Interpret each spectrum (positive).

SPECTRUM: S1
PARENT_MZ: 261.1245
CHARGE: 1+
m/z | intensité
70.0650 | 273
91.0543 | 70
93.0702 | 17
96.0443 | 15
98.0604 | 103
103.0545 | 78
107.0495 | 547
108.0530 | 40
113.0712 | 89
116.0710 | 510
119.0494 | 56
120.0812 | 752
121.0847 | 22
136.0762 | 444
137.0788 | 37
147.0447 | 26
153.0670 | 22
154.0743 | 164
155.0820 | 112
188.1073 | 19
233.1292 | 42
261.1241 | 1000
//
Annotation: The ion is C14H17N2O3+. Class: Carboxylic acids and derivatives. Confidence 1.00. Elutes at 111 s.
Peak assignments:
- m/z 70.0650 C4H8N+
- m/z 91.0543 C7H7+
- m/z 98.0604 C5H8NO+
- m/z 103.0545 C8H7+
- m/z 107.0495 C7H7O+
- m/z 113.0712 C5H9N2O+
- m/z 116.0710 C5H10NO2+
- m/z 119.0494 C8H7O+
- m/z 120.0812 C8H10N+
- m/z 136.0762 C8H10NO+
- m/z 154.0743 C7H10N2O2+•
- m/z 155.0820 C7H11N2O2+
- m/z 233.1292 C13H17N2O2+ (loss of CO)
- m/z 261.1241 C14H17N2O3+ precursor

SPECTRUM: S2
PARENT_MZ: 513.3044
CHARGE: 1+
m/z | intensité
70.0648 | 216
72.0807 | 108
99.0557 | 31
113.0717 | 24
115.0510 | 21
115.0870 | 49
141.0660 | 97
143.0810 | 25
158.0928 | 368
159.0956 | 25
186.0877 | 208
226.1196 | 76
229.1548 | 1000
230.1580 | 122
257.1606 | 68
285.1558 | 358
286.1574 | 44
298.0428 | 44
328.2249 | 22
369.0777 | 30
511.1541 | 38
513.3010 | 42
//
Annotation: C23H41N6O7+; most likely C23H40N6O7 as [M+H]+. No structure assigned. Confidence 0.93. Elutes at 233 s.
Candidates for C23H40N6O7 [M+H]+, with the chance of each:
- CCC(C)C(NC(=O)C1CCCN1C(=O)C(NC(=O)C(C)NC(=O)C(N)CC(N)=O)C(C)C)C(=O)O (in silico) 10%
- CC(C)CC(NC(=O)C1CCCN1C(=O)C(NC(=O)C(C)NC(=O)C(N)CC(N)=O)C(C)C)C(=O)O (in silico) 4%
- not listed 86%
Peak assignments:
- m/z 70.0648 C4H8N+
- m/z 72.0807 C4H10N+
- m/z 115.0870 C5H11N2O+
- m/z 141.0660 C6H9N2O2+
- m/z 158.0928 C6H12N3O2+
- m/z 186.0877 C7H12N3O3+
- m/z 226.1196 C10H16N3O3+
- m/z 229.1548 C11H21N2O3+
- m/z 257.1606 C11H21N4O3+
- m/z 285.1558 C12H21N4O4+
- m/z 513.3010 C23H41N6O7+ precursor

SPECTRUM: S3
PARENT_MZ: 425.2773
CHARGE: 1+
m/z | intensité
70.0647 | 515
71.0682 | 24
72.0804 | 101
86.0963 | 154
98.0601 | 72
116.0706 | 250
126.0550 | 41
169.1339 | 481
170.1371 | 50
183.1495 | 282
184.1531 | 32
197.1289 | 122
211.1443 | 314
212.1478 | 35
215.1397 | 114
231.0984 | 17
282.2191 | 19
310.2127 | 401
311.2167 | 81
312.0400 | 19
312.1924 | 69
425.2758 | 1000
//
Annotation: C21H37N4O5+; most likely C21H36N4O5 as [M+H]+. No structure assigned. Confidence 0.98. Elutes at 254 s.
Candidates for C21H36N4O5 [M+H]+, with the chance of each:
- CC(C)CC(N)C(=O)N1CCCC1C(=O)NC(C(=O)N1CCCC1C(=O)O)C(C)C (in silico) 11%
- CCC(C)C(N)C(=O)N1CCCC1C(=O)NC(C(=O)N1CCCC1C(=O)O)C(C)C (in silico) 3%
- not listed 86%
Peak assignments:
- m/z 70.0647 C4H8N+
- m/z 72.0804 C4H10N+
- m/z 86.0963 C5H12N+
- m/z 98.0601 C5H8NO+
- m/z 116.0706 C5H10NO2+
- m/z 126.0550 C6H8NO2+
- m/z 169.1339 C9H17N2O+
- m/z 183.1495 C10H19N2O+
- m/z 197.1289 C10H17N2O2+
- m/z 211.1443 C11H19N2O2+
- m/z 215.1397 C10H19N2O3+
- m/z 310.2127 C16H28N3O3+
- m/z 312.1924 C15H26N3O4+
- m/z 425.2758 C21H37N4O5+ precursor

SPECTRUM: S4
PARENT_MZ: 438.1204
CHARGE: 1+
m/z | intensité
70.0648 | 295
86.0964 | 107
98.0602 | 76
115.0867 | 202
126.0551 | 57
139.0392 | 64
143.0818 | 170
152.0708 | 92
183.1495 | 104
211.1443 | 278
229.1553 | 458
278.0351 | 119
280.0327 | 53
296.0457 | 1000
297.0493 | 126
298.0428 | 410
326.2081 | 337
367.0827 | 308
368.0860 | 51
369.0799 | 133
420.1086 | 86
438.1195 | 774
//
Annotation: C17H26Cl2N3O6+; most likely C17H25Cl2N3O6 as [M+H]+. No structure assigned. Class: Carboxylic acids and derivatives. Confidence 0.99. Elutes at 212 s.
Candidates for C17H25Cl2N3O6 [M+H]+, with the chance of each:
- Bactobolin D, CC(N)C(=O)NC(C)C(=O)NC1C2CC(O)CC(O)=C2C(=O)OC1(C)C(Cl)Cl 48%
- not listed 52%
Peak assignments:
- m/z 70.0648 C4H8N+
- m/z 86.0964 C5H12N+
- m/z 98.0602 C5H8NO+
- m/z 115.0867 C5H11N2O+
- m/z 126.0551 C6H8NO2+
- m/z 139.0392 C7H7O3+
- m/z 143.0818 C6H11N2O2+
- m/z 152.0708 C8H10NO2+
- m/z 183.1495 C10H19N2O+
- m/z 211.1443 C11H19N2O2+
- m/z 229.1553 C11H21N2O3+
- m/z 278.0351 C11H14Cl2NO3+
- m/z 280.0327 C8H11ClN3O6+
- m/z 296.0457 C11H16Cl2NO4+
- m/z 367.0827 C14H21Cl2N2O5+ (loss of C3H5NO)
- m/z 420.1086 C17H24Cl2N3O5+ (loss of H2O)
- m/z 438.1195 C17H26Cl2N3O6+ precursor

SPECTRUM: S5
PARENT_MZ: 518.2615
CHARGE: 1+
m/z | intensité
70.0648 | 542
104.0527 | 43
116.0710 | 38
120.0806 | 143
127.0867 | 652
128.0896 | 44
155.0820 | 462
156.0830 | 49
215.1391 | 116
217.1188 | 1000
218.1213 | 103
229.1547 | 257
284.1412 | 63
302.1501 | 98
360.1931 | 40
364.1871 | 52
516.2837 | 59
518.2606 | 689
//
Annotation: C25H36N5O7+; most likely C25H35N5O7 as [M+H]+. No structure assigned. Confidence 0.99. Elutes at 243 s.
Candidates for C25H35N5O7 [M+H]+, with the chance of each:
- CC(O)C(NC(=O)C1CCCN1C(=O)C(Cc1ccccc1)NC(=O)C1CCCN1C(=O)CN)C(=O)O (in silico) 19%
- CC(O)C(NC(=O)C(Cc1ccccc1)NC(=O)C1CCCN1C(=O)CN)C(=O)N1CCCC1C(=O)O (in silico) 3%
- not listed 78%
Peak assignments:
- m/z 70.0648 C4H8N+
- m/z 120.0806 C8H10N+
- m/z 127.0867 C6H11N2O+
- m/z 155.0820 C7H11N2O2+
- m/z 215.1391 C10H19N2O3+
- m/z 217.1188 C9H17N2O4+
- m/z 229.1547 C11H21N2O3+
- m/z 302.1501 C16H20N3O3+
- m/z 364.1871 C18H26N3O5+
- m/z 518.2606 C25H36N5O7+ precursor

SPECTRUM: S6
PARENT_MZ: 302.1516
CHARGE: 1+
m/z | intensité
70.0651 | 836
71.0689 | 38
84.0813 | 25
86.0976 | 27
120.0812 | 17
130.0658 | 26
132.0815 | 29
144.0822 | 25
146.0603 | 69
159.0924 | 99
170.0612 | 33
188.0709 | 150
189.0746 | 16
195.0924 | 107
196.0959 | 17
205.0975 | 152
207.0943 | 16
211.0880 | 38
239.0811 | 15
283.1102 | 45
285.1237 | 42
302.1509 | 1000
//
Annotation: The ion is C16H20N3O3+. Confidence 1.00. Elutes at 75 s.
Peak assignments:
- m/z 70.0651 C4H8N+
- m/z 146.0603 C9H8NO+
- m/z 159.0924 C10H11N2+
- m/z 188.0709 C11H10NO2+
- m/z 195.0924 C13H11N2+
- m/z 205.0975 C11H13N2O2+ (loss of C5H7NO)
- m/z 285.1237 C16H17N2O3+ (loss of NH3)
- m/z 302.1509 C16H20N3O3+ precursor

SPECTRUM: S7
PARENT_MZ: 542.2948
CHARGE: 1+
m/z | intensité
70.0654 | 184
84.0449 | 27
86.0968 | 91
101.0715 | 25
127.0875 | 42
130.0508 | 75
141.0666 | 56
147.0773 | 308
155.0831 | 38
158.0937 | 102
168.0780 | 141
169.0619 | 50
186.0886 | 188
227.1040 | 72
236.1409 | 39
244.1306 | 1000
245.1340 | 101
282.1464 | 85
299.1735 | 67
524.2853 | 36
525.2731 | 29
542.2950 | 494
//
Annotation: C23H40N7O8+; most likely C23H39N7O8 as [M+H]+. No structure assigned. Class: Polypeptides. Confidence 0.99. Elutes at 68 s.
Candidates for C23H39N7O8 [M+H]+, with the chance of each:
- CC(C)CC(NC(=O)CNC(=O)C(N)CCC(N)=O)C(=O)N1CCCC1C(=O)NC(CCC(N)=O)C(=O)O (in silico) 10%
- CCC(C)C(NC(=O)CNC(=O)C(N)CCC(N)=O)C(=O)N1CCCC1C(=O)NC(CCC(N)=O)C(=O)O (in silico) 3%
- not listed 87%
Peak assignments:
- m/z 70.0654 C4H8N+
- m/z 86.0968 C5H12N+
- m/z 127.0875 C6H11N2O+
- m/z 130.0508 C5H8NO3+
- m/z 141.0666 C6H9N2O2+
- m/z 147.0773 C5H11N2O3+
- m/z 168.0780 C9H12O3+•
- m/z 542.2950 C23H40N7O8+ precursor

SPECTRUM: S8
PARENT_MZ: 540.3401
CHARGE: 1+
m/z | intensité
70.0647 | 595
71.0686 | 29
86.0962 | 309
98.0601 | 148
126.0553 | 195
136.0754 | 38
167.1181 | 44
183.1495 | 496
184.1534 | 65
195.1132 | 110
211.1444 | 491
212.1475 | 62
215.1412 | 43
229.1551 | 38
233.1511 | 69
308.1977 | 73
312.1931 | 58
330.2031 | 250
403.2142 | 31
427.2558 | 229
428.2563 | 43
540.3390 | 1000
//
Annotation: C26H46N5O7+; most likely C26H45N5O7 as [M+H]+. No structure assigned. Class: Polypeptides. Confidence 0.96. Elutes at 247 s.
Candidates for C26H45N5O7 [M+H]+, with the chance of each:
- CCC(C)C(N)C(=O)N1CCCC1C(=O)N1CCCC1C(=O)NC(CC(C)C)C(=O)NC(C(=O)O)C(C)O 46%
- CCC(C)C(N)C(=O)N1CCCC1C(=O)N1CCCC1C(=O)NC(C(=O)NC(C(=O)O)C(C)O)C(C)CC (in silico) 4%
- CC(C)CC(N)C(=O)N1CCCC1C(=O)N1CCCC1C(=O)NC(CC(C)C)C(=O)NC(C(=O)O)C(C)O (in silico) 3%
- not listed 47%
Peak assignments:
- m/z 70.0647 C4H8N+
- m/z 86.0962 C5H12N+
- m/z 98.0601 C5H8NO+
- m/z 126.0553 C6H8NO2+
- m/z 136.0754 C8H10NO+
- m/z 167.1181 C9H15N2O+
- m/z 183.1495 C10H19N2O+
- m/z 195.1132 C10H15N2O2+
- m/z 211.1444 C11H19N2O2+
- m/z 229.1551 C11H21N2O3+
- m/z 233.1511 C13H19N3O+•
- m/z 308.1977 C16H26N3O3+
- m/z 330.2031 C15H28N3O5+
- m/z 427.2558 C20H35N4O6+
- m/z 540.3390 C26H46N5O7+ precursor

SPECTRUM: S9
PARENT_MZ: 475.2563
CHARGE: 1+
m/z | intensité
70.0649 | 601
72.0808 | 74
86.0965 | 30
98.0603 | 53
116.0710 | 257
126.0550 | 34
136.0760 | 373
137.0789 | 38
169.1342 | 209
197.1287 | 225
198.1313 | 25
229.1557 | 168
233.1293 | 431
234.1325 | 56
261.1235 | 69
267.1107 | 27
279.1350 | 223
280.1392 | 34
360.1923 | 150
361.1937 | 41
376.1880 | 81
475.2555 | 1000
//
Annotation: C24H35N4O6+; most likely C24H34N4O6 as [M+H]+. No structure assigned. Confidence 0.98. Elutes at 222 s.
Candidates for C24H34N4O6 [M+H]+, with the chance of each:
- CC(C)C(N)C(=O)N1CCCC1C(=O)NC(Cc1ccc(O)cc1)C(=O)N1CCCC1C(=O)O (in silico) 19%
- not listed 81%
Peak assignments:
- m/z 70.0649 C4H8N+
- m/z 72.0808 C4H10N+
- m/z 86.0965 C5H12N+
- m/z 98.0603 C5H8NO+
- m/z 116.0710 C5H10NO2+
- m/z 126.0550 C6H8NO2+
- m/z 136.0760 C8H10NO+
- m/z 169.1342 C9H17N2O+
- m/z 197.1287 C10H17N2O2+
- m/z 229.1557 C11H21N2O3+
- m/z 233.1293 C13H17N2O2+
- m/z 261.1235 C14H17N2O3+
- m/z 279.1350 C14H19N2O4+
- m/z 360.1923 C19H26N3O4+
- m/z 475.2555 C24H35N4O6+ precursor

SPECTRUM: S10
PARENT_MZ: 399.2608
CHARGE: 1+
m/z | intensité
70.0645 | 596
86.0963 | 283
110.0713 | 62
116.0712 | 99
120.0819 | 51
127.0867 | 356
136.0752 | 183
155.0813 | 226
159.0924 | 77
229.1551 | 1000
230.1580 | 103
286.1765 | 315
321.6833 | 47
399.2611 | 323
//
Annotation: C19H35N4O5+; most likely C19H34N4O5 as [M+H]+. No structure assigned. Confidence 0.98. Elutes at 255 s.
Candidates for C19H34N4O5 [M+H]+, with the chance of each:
- CC(C)CC(N)C(=O)NCC(=O)N1CCCC1C(=O)NC(CC(C)C)C(=O)O (in silico) 4%
- CCC(C)C(NC(=O)C1CCCN1C(=O)CNC(=O)C(N)CC(C)C)C(=O)O (in silico) 3%
- CCC(C)C(N)C(=O)NCC(=O)N1CCCC1C(=O)NC(CC(C)C)C(=O)O (in silico) 3%
- not listed 90%
Peak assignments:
- m/z 70.0645 C4H8N+
- m/z 86.0963 C5H12N+
- m/z 110.0713 C5H8N3+
- m/z 116.0712 C5H10NO2+
- m/z 127.0867 C6H11N2O+
- m/z 136.0752 C8H10NO+
- m/z 155.0813 C7H11N2O2+
- m/z 159.0924 C10H11N2+
- m/z 229.1551 C11H21N2O3+
- m/z 286.1765 C13H24N3O4+
- m/z 399.2611 C19H35N4O5+ precursor

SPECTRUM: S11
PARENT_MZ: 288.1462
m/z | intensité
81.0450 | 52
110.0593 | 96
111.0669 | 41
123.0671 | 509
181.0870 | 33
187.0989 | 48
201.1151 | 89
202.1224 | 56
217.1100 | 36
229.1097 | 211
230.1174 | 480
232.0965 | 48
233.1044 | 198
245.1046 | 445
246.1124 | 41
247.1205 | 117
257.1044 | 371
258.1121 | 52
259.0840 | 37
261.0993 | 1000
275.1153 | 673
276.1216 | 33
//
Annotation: No confident match or formula. Elutes at 117 s.

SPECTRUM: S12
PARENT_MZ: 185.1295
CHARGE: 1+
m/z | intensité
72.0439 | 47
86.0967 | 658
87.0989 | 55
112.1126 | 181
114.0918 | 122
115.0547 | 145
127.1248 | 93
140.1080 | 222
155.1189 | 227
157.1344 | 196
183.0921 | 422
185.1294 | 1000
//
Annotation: C9H17N2O2+; most likely C9H16N2O2 as [M+H]+. No structure assigned. Confidence 0.91. Elutes at 138 s.
Candidates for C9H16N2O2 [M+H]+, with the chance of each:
- 3-methyl-6-(2-methylpropyl)piperazine-2,5-dione, CC(C)CC1NC(=O)C(C)NC1=O 26%
- 3-[(2S)-Butan-2-yl]-6-methylpiperazine-2,5-dione, CCC(C)C1NC(=O)C(C)NC1=O 9%
- not listed 65%
Peak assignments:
- m/z 72.0439 C3H6NO+
- m/z 86.0967 C5H12N+ (loss of C4H5NO2)
- m/z 112.1126 C7H14N+ (loss of C2H3NO2)
- m/z 114.0918 C6H12NO+ (loss of C3H5NO)
- m/z 140.1080 C8H14NO+ (loss of CH3NO)
- m/z 157.1344 C8H17N2O+ (loss of CO)
- m/z 185.1294 C9H17N2O2+ precursor

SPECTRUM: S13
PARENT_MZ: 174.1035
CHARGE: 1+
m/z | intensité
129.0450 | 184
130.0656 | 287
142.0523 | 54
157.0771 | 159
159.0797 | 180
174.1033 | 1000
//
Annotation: C10H12N3+; most likely C10H11N3 as [M+H]+. No structure assigned. Confidence 0.95. Elutes at 75 s.
Candidates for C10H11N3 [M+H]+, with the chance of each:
- 1-methyl-3-phenyl-1H-pyrazol-5-amine, Cn1nc(-c2ccccc2)cc1N 7%
- 8-methylisoquinoline-1,4-diamine, Cc1cccc2c(N)cnc(N)c12 4%
- 7-methylquinoline-3,4-diamine, Cc1ccc2c(N)c(N)cnc2c1 4%
- not listed 85%
Peak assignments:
- m/z 129.0450 C8H5N2+ (loss of C2H7N)
- m/z 130.0656 C9H8N+ (loss of CH4N2)
- m/z 142.0523 C9H6N2+•
- m/z 159.0797 C9H9N3+•
- m/z 174.1033 C10H12N3+ precursor

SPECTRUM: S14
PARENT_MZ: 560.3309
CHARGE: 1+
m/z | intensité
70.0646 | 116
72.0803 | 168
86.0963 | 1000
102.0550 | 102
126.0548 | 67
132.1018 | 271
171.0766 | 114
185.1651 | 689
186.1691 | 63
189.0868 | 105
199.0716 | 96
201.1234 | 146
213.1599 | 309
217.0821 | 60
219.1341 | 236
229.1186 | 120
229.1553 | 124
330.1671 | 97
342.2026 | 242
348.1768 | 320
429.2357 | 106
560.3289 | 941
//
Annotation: C25H46N5O9+; most likely C25H45N5O9 as [M+H]+. No structure assigned. Confidence 0.99. Elutes at 247 s.
Peak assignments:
- m/z 70.0646 C4H8N+
- m/z 72.0803 C4H10N+
- m/z 86.0963 C5H12N+
- m/z 102.0550 C4H8NO2+
- m/z 126.0548 C6H8NO2+
- m/z 132.1018 C6H14NO2+
- m/z 171.0766 C7H11N2O3+
- m/z 185.1651 C10H21N2O+
- m/z 189.0868 C7H13N2O4+
- m/z 199.0716 C8H11N2O4+
- m/z 201.1234 C9H17N2O3+
- m/z 213.1599 C11H21N2O2+
- m/z 217.0821 C8H13N2O5+
- m/z 219.1341 C9H19N2O4+
- m/z 229.1186 C10H17N2O4+
- m/z 229.1553 C11H21N2O3+
- m/z 330.1671 C14H24N3O6+
- m/z 342.2026 C16H28N3O5+
- m/z 348.1768 C14H26N3O7+
- m/z 429.2357 C19H33N4O7+
- m/z 560.3289 C25H46N5O9+ precursor

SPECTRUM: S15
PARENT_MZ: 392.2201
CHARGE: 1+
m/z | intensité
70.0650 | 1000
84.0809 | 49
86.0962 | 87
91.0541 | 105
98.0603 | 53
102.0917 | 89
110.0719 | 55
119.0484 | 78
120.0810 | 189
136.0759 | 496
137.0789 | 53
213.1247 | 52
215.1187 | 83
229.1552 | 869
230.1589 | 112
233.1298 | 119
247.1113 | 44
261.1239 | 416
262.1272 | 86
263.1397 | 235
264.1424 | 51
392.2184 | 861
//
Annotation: C20H30N3O5+; most likely C20H29N3O5 as [M+H]+. No structure assigned. Confidence 0.96. Elutes at 228 s.
Peak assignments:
- m/z 70.0650 C4H8N+
- m/z 84.0809 C5H10N+
- m/z 86.0962 C5H12N+
- m/z 91.0541 C7H7+
- m/z 98.0603 C5H8NO+
- m/z 102.0917 C5H12NO+
- m/z 110.0719 C5H8N3+
- m/z 119.0484 C8H7O+
- m/z 120.0810 C8H10N+
- m/z 136.0759 C8H10NO+
- m/z 215.1187 C13H15N2O+
- m/z 229.1552 C11H21N2O3+
- m/z 233.1298 C13H17N2O2+
- m/z 247.1113 C18H15O+
- m/z 261.1239 C14H17N2O3+
- m/z 263.1397 C14H19N2O3+
- m/z 392.2184 C20H30N3O5+ precursor

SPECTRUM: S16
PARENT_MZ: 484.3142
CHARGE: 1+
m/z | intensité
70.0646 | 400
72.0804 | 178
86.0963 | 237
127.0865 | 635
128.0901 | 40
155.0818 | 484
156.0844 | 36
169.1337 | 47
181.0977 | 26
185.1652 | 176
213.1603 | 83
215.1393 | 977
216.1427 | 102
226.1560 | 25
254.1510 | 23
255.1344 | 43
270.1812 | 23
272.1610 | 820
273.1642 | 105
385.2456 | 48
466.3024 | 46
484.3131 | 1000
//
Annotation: C23H42N5O6+; most likely C23H41N5O6 as [M+H]+. No structure assigned. Class: Polypeptides. Confidence 1.00. Elutes at 245 s.
Candidates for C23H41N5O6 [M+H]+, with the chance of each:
- CC(C)CC(NC(=O)C(N)C(C)C)C(=O)NCC(=O)N1CCCC1C(=O)NC(C(=O)O)C(C)C 47%
- CCC(C)C(NC(=O)C(N)C(C)C)C(=O)NCC(=O)N1CCCC1C(=O)NC(C(=O)O)C(C)C (in silico) 4%
- CCC(C)C(N)C(=O)NC(C(=O)NCC(=O)N1CCCC1C(=O)NC(C(=O)O)C(C)C)C(C)C (in silico) 4%
- not listed 45%
Peak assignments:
- m/z 70.0646 C4H8N+
- m/z 72.0804 C4H10N+
- m/z 86.0963 C5H12N+
- m/z 127.0865 C6H11N2O+
- m/z 155.0818 C7H11N2O2+
- m/z 169.1337 C9H17N2O+
- m/z 185.1652 C10H21N2O+
- m/z 213.1603 C11H21N2O2+
- m/z 215.1393 C10H19N2O3+
- m/z 255.1344 C12H19N2O4+
- m/z 272.1610 C12H22N3O4+
- m/z 385.2456 C18H33N4O5+ (loss of C5H9NO)
- m/z 466.3024 C23H40N5O5+ (loss of H2O)
- m/z 484.3131 C23H42N5O6+ precursor

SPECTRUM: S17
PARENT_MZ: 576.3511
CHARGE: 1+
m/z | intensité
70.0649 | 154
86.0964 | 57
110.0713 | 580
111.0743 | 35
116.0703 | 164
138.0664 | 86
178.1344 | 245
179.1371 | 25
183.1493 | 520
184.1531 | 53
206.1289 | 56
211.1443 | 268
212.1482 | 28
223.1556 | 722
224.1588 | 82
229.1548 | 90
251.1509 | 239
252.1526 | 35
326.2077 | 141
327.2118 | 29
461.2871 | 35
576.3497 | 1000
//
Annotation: C28H46N7O6+; most likely C28H45N7O6 as [M+H]+. No structure assigned. Class: Polypeptides. Confidence 0.99. Elutes at 243 s.
Candidates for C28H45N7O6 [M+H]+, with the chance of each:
- CC(C)CC(NC(=O)C1CCCN1C(=O)C(CC(C)C)NC(=O)C(N)Cc1cnc[nH]1)C(=O)N1CCCC1C(=O)O 30%
- CC(C)CC(N)C(=O)NC(Cc1cnc[nH]1)C(=O)N1CCCC1C(=O)NC(CC(C)C)C(=O)N1CCCC1C(=O)O (in silico) 4%
- not listed 66%
Peak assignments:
- m/z 70.0649 C4H8N+
- m/z 86.0964 C5H12N+
- m/z 110.0713 C5H8N3+
- m/z 116.0703 C5H10NO2+
- m/z 138.0664 C6H8N3O+
- m/z 178.1344 C10H16N3+
- m/z 183.1493 C10H19N2O+
- m/z 206.1289 C11H16N3O+
- m/z 211.1443 C11H19N2O2+
- m/z 223.1556 C11H19N4O+
- m/z 229.1548 C11H21N2O3+
- m/z 251.1509 C12H19N4O2+
- m/z 576.3497 C28H46N7O6+ precursor

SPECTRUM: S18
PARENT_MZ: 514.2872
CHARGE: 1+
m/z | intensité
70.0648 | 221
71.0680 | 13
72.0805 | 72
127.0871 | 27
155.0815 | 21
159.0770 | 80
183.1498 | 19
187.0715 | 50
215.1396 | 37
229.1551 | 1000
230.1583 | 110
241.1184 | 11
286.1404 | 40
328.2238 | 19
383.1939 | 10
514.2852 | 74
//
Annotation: C23H40N5O8+; most likely C23H39N5O8 as [M+H]+. No structure assigned. Confidence 0.97. Elutes at 268 s.
Peak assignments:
- m/z 70.0648 C4H8N+
- m/z 72.0805 C4H10N+
- m/z 159.0770 C6H11N2O3+
- m/z 187.0715 C7H11N2O4+
- m/z 229.1551 C11H21N2O3+
- m/z 286.1404 C12H20N3O5+
- m/z 514.2852 C23H40N5O8+ precursor

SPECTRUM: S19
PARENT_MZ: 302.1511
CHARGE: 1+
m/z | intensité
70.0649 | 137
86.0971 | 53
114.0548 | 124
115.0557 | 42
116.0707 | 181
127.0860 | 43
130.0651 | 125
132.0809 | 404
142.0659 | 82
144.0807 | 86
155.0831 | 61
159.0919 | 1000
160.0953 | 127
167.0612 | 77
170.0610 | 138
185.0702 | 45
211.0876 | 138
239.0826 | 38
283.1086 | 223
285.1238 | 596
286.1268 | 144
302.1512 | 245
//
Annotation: The ion is C16H20N3O3+. Class: Carboxylic acids and derivatives. Confidence 1.00. Elutes at 209 s.
Peak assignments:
- m/z 70.0649 C4H8N+
- m/z 86.0971 C5H12N+
- m/z 114.0548 C5H8NO2+
- m/z 116.0707 C5H10NO2+
- m/z 127.0860 C6H11N2O+
- m/z 130.0651 C9H8N+
- m/z 132.0809 C9H10N+
- m/z 142.0659 C10H8N+
- m/z 144.0807 C10H10N+
- m/z 159.0919 C10H11N2+
- m/z 167.0612 C11H7N2+
- m/z 170.0610 C11H8NO+
- m/z 185.0702 C11H9N2O+
- m/z 211.0876 C13H11N2O+ (loss of C3H9NO2)
- m/z 285.1238 C16H17N2O3+ (loss of NH3)
- m/z 302.1512 C16H20N3O3+ precursor

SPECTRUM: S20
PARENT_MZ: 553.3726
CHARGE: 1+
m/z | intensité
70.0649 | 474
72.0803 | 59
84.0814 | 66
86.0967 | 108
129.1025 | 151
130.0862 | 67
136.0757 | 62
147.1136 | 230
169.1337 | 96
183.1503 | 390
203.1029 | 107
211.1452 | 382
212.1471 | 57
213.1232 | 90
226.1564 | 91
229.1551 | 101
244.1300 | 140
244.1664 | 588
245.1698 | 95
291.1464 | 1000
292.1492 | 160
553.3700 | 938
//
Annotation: C27H49N6O6+; most likely C27H48N6O6 as [M+H]+. No structure assigned. Confidence 0.99. Elutes at 74 s.
Peak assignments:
- m/z 70.0649 C4H8N+
- m/z 72.0803 C4H10N+
- m/z 84.0814 C5H10N+
- m/z 86.0967 C5H12N+
- m/z 129.1025 C6H13N2O+
- m/z 130.0862 C6H12NO2+
- m/z 136.0757 C8H10NO+
- m/z 147.1136 C6H15N2O2+
- m/z 169.1337 C9H17N2O+
- m/z 183.1503 C10H19N2O+
- m/z 211.1452 C11H19N2O2+
- m/z 213.1232 C10H17N2O3+
- m/z 229.1551 C11H21N2O3+
- m/z 244.1300 C10H18N3O4+
- m/z 244.1664 C11H22N3O3+
- m/z 553.3700 C27H49N6O6+ precursor

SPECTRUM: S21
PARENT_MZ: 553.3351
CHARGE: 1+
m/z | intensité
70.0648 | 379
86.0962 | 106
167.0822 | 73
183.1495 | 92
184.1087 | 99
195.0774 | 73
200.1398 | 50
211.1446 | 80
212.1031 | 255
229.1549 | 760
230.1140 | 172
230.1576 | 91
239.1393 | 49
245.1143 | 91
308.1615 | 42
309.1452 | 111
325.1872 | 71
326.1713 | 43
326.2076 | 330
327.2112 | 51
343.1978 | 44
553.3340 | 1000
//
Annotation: C26H45N6O7+; most likely C26H44N6O7 as [M+H]+. No structure assigned. Class: Polypeptides. Confidence 0.99. Elutes at 267 s.
Peak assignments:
- m/z 70.0648 C4H8N+
- m/z 86.0962 C5H12N+
- m/z 167.0822 C8H11N2O2+
- m/z 183.1495 C10H19N2O+
- m/z 184.1087 C8H14N3O2+
- m/z 195.0774 C9H11N2O3+
- m/z 200.1398 C9H18N3O2+
- m/z 211.1446 C11H19N2O2+
- m/z 212.1031 C9H14N3O3+
- m/z 229.1549 C11H21N2O3+
- m/z 230.1140 C9H16N3O4+
- m/z 239.1393 C12H19N2O3+
- m/z 308.1615 C15H22N3O4+
- m/z 309.1452 C15H21N2O5+
- m/z 325.1872 C15H25N4O4+
- m/z 326.1713 C15H24N3O5+
- m/z 326.2076 C16H28N3O4+
- m/z 343.1978 C15H27N4O5+
- m/z 553.3340 C26H45N6O7+ precursor

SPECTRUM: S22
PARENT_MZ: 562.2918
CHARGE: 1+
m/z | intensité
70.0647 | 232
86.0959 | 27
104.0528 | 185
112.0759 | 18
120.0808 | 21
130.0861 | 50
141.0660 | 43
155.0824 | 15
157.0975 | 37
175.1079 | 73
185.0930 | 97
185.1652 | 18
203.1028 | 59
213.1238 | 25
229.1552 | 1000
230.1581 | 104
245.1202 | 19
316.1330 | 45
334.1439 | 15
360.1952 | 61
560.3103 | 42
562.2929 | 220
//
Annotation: C24H44N5O8S+; most likely C24H43N5O8S as [M+H]+. No structure assigned. Confidence 0.94. Elutes at 252 s.
Candidates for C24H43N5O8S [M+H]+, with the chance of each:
- CSCCC(NC(=O)C(NC(=O)C(N)C(C)O)C(C)O)C(=O)N1CCCC1C(=O)NC(CC(C)C)C(=O)O (in silico) 7%
- CCC(C)C(NC(=O)C1CCCN1C(=O)C(CCSC)NC(=O)C(NC(=O)C(N)C(C)O)C(C)O)C(=O)O (in silico) 5%
- not listed 88%
Peak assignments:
- m/z 70.0647 C4H8N+
- m/z 104.0528 C4H10NS+
- m/z 130.0861 C6H12NO2+
- m/z 141.0660 C6H9N2O2+
- m/z 175.1079 C7H15N2O3+
- m/z 185.0930 C8H13N2O3+
- m/z 203.1028 C8H15N2O4+
- m/z 229.1552 C11H21N2O3+
- m/z 316.1330 C13H22N3O4S+
- m/z 360.1952 C16H30N3O4S+
- m/z 562.2929 C24H44N5O8S+ precursor

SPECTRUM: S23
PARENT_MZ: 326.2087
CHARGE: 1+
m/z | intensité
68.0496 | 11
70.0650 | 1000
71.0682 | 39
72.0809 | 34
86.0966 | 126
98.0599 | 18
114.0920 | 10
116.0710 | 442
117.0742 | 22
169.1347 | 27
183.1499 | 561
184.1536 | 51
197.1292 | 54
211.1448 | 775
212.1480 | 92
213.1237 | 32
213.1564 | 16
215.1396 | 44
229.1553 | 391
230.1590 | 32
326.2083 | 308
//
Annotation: C16H28N3O4+; most likely C16H27N3O4 as [M+H]+. No structure assigned. Class: Carboxylic acids and derivatives. Confidence 0.99. Elutes at 73 s.
Candidates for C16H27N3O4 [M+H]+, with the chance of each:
- Pro-Leu-Pro, CC(C)CC(NC(=O)C1CCCN1)C(=O)N1CCCC1C(=O)O 21%
- Pro-Ile-Pro, CCC(C)C(NC(=O)C1CCCN1)C(=O)N1CCCC1C(=O)O 18%
- not listed 61%
Peak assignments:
- m/z 70.0650 C4H8N+
- m/z 86.0966 C5H12N+
- m/z 116.0710 C5H10NO2+
- m/z 183.1499 C10H19N2O+
- m/z 197.1292 C10H17N2O2+
- m/z 211.1448 C11H19N2O2+
- m/z 215.1396 C10H19N2O3+
- m/z 229.1553 C11H21N2O3+ (loss of C5H7NO)
- m/z 326.2083 C16H28N3O4+ precursor

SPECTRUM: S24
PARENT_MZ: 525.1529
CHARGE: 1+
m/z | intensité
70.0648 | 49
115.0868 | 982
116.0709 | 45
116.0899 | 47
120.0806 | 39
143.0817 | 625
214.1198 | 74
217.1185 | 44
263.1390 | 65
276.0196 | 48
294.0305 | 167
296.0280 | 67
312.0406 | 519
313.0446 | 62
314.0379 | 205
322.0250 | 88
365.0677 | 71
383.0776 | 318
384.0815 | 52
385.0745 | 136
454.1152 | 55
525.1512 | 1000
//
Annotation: C20H31Cl2N4O8+; most likely C20H30Cl2N4O8 as [M+H]+. No structure assigned. Class: Carboxylic acids and derivatives. Confidence 0.92. Elutes at 157 s.
Candidates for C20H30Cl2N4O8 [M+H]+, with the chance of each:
- CC(N)C(=O)NC(C)C(=O)NC(C)C(=O)NC1C2C(=C(O)CC(O)C2O)C(=O)OC1(C)C(Cl)Cl 48%
- not listed 52%
Peak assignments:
- m/z 70.0648 C4H8N+
- m/z 115.0868 C5H11N2O+
- m/z 116.0709 C5H10NO2+
- m/z 143.0817 C6H11N2O2+
- m/z 217.1185 C9H17N2O4+
- m/z 263.1390 C14H19N2O3+
- m/z 294.0305 C11H14Cl2NO4+
- m/z 296.0280 C8H11ClN3O7+
- m/z 312.0406 C11H16Cl2NO5+
- m/z 314.0379 C8H13ClN3O8+
- m/z 322.0250 C12H14Cl2NO5+
- m/z 365.0677 C14H19Cl2N2O5+
- m/z 383.0776 C14H21Cl2N2O6+
- m/z 454.1152 C17H26Cl2N3O7+ (loss of C3H5NO)
- m/z 525.1512 C20H31Cl2N4O8+ precursor

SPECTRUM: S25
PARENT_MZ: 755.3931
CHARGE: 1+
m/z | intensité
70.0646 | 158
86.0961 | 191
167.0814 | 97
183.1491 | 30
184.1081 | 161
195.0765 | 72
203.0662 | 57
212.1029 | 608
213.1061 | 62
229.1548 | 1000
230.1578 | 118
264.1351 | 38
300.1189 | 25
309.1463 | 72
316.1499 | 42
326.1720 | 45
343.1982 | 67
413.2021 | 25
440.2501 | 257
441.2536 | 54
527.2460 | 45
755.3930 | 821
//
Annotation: C33H55N8O12+; most likely C33H54N8O12 as [M+H]+. No structure assigned. Confidence 0.96. Elutes at 290 s.
Peak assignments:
- m/z 70.0646 C4H8N+
- m/z 86.0961 C5H12N+
- m/z 167.0814 C8H11N2O2+
- m/z 184.1081 C8H14N3O2+
- m/z 195.0765 C9H11N2O3+
- m/z 203.0662 C7H11N2O5+
- m/z 212.1029 C9H14N3O3+
- m/z 229.1548 C11H21N2O3+
- m/z 755.3930 C33H55N8O12+ precursor

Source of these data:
Species: Burkholderia thailandensis
Acquired on: impact II
Preparation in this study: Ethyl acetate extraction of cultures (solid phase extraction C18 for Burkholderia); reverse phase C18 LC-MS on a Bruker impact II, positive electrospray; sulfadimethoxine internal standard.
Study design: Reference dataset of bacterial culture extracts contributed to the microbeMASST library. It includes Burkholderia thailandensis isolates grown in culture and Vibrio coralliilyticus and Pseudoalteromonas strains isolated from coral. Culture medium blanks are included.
Material: bacterial culture extract
